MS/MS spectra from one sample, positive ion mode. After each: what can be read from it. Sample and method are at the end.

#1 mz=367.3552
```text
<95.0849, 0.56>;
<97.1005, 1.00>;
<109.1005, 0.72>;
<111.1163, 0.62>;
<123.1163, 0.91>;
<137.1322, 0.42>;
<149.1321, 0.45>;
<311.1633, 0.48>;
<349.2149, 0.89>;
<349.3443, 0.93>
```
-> Likely formula C24H46O2 ([M+H]+, ion C24H47O2+). Estimated probability 0.73. Elutes at 40.7 min.

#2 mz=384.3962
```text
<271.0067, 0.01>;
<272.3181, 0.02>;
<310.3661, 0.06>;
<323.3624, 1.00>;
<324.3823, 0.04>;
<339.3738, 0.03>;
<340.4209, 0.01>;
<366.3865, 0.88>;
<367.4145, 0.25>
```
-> No annotation. Elutes at 39.8 min.

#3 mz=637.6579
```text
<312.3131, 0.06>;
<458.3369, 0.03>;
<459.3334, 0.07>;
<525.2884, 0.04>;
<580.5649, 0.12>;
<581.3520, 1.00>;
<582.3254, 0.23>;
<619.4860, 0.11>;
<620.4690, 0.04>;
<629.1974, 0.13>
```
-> No annotation. Elutes at 40.4 min.

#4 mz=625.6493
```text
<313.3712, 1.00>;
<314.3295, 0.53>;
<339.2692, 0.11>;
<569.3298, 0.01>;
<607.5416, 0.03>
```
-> No confident match or formula. Elutes at 40.1 min.

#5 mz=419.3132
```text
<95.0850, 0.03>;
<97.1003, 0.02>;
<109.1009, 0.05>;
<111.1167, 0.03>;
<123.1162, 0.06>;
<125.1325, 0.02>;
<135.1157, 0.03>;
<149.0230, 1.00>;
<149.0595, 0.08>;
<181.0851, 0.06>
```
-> The ion is C26H43O4+. Estimated probability 0.98. Elutes at 40.9 min.

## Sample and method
Sample origin: Homo sapiens
MS platform: LTQ Orbitrap Velos
Method: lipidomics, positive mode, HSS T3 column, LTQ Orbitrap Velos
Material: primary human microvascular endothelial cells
Extract: MPLEx chloroform phase (lipids)
Time: 36 h
Treatment: mock infection
Data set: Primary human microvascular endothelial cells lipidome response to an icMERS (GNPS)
